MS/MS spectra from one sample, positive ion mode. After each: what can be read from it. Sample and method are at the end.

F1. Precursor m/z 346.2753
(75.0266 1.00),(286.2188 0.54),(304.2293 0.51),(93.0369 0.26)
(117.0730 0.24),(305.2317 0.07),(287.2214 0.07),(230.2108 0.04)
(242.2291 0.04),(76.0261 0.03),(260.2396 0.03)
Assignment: Not annotated. Observed at 10.0 min.

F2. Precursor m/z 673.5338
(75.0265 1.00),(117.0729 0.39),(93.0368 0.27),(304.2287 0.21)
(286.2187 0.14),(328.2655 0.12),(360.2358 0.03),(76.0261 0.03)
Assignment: Unknown. Observed at 10.4 min.

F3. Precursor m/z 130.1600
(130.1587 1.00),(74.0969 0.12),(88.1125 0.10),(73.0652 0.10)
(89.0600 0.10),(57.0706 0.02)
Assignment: Ion formula C8H20N+; adduct and structure open. Class: Organonitrogen compounds. Observed at 12.9 min.
Peak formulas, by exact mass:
57.0706 = C4H9+
74.0969 = C4H12N+
88.1125 = C5H14N+
130.1587 = precursor

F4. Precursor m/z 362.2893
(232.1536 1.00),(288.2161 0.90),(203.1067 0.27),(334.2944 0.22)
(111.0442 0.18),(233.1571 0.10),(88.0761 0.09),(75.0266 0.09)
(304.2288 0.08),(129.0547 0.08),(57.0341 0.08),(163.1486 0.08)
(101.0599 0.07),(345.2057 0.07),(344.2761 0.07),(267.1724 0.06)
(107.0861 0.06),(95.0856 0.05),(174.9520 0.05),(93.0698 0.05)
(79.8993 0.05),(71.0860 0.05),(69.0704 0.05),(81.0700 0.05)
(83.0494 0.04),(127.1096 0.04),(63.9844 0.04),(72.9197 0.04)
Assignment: Ion formula C19H40NO5+; adduct and structure open. Observed at 9.2 min.
Peak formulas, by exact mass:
57.0341 = C3H5O+
69.0704 = C5H9+
71.0860 = C5H11+
81.0700 = C6H9+
83.0494 = C5H7O+
88.0761 = C4H10NO+
93.0698 = C7H9+
95.0856 = C7H11+
101.0599 = C5H9O2+
107.0861 = C8H11+
111.0442 = C6H7O2+
129.0547 = C6H9O3+
163.1486 = C12H19+
232.1536 = C11H22NO4+
288.2161 = C15H30NO4+
334.2944 = C18H40NO4+

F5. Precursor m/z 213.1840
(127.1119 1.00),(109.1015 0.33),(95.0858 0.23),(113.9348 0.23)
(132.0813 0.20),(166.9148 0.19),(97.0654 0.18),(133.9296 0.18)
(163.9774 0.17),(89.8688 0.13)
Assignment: Ion formula C13H25O2+; adduct and structure open. Observed at 10.2 min.
Peak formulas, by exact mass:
95.0858 = C7H11+
97.0654 = C6H9O+
109.1015 = C8H13+
127.1119 = C8H15O+
Chance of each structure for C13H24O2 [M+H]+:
2,4,6-trimethyl-2-(4-methylpent-3-enyl)-1,3-dioxane, CC(C)=CCCC1(C)OC(C)CC(C)O1, p=0.14
other, p=0.86

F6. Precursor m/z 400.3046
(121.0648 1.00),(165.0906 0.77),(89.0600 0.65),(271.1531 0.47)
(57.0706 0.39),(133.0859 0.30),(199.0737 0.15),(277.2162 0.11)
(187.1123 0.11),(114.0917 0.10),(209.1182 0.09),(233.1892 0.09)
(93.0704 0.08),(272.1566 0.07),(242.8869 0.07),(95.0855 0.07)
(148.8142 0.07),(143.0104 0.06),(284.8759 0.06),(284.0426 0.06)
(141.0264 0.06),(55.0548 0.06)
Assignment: Ion formula C22H42NO5+; adduct and structure open. Class: Benzene and substituted derivatives. Observed at 9.7 min.
Peak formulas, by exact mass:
55.0548 = C4H7+
57.0706 = C4H9+
93.0704 = C7H9+
95.0855 = C7H11+
121.0648 = C8H9O+
165.0906 = C10H13O2+
187.1123 = C13H15O+
209.1182 = C12H17O3+
271.1531 = C14H23O5+

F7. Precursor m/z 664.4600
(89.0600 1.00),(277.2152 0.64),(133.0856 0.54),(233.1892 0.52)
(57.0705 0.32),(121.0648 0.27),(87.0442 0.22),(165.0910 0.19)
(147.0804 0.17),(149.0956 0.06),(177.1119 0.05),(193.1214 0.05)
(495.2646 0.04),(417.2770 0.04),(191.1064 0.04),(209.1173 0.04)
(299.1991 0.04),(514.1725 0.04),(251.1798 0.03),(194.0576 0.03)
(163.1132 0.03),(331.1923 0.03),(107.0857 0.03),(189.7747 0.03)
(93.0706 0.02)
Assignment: Likely formula C34H62O11 ([M+NH4]+, ion C34H66NO11+). Observed at 9.4 min.
Peak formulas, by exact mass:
57.0705 = C4H9+
87.0442 = C4H7O2+
89.0600 = C4H9O2+
121.0648 = C8H9O+
133.0856 = C6H13O3+
147.0804 = C10H11O+
149.0956 = C10H13O+
165.0910 = C10H13O2+
177.1119 = C8H17O4+
191.1064 = C12H15O2+
193.1214 = C12H17O2+
209.1173 = C12H17O3+
233.1892 = C16H25O+
277.2152 = C18H29O2+
299.1991 = C20H27O2+
Chance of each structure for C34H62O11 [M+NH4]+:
Oxtoxynol-10, CC(C)(C)CC(C)(C)c1ccc(OCCOCCOCCOCCOCCOCCOCCOCCOCCOCCO)cc1, p=0.48
CCCCCCCCc1ccc(OCCOCCOCCOCCOCCOCCOCCOCCOCCOCCO)cc1, p=0.10
other, p=0.42

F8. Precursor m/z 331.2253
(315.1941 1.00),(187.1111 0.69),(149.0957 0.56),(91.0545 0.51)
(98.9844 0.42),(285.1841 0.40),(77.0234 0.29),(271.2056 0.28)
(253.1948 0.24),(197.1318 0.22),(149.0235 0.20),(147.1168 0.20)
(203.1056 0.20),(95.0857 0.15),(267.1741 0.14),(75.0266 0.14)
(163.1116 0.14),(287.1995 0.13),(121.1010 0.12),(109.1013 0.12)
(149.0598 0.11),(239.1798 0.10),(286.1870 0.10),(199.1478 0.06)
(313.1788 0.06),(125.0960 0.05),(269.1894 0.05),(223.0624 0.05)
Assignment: Likely formula C21H30O3 ([M+H]+, ion C21H31O3+). Class: Prenol lipids. Observed at 9.5 min.
Peak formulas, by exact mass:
77.0234 = C2H5O3+
91.0545 = C7H7+
95.0857 = C7H11+
109.1013 = C8H13+
121.1010 = C9H13+
125.0960 = C8H13O+
147.1168 = C11H15+
149.0235 = C8H5O3+
149.0598 = C9H9O2+
149.0957 = C10H13O+
163.1116 = C11H15O+
187.1111 = C13H15O+
197.1318 = C15H17+
199.1478 = C15H19+
203.1056 = C13H15O2+
239.1798 = C18H23+
253.1948 = C19H25+
267.1741 = C19H23O+
269.1894 = C19H25O+
271.2056 = C19H27O+
285.1841 = C19H25O2+
287.1995 = C19H27O2+
315.1941 = C20H27O3+

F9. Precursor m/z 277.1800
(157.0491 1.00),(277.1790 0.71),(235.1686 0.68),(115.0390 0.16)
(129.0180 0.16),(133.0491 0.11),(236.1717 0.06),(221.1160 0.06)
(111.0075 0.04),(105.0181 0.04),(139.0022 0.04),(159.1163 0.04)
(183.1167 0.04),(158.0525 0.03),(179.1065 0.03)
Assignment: Unassigned. Observed at 9.8 min.

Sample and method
The study covers: Bacteria, Fungi
Acquired on: Q Exactive Plus
Setting: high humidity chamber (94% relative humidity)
Material: building material coupon swab
Data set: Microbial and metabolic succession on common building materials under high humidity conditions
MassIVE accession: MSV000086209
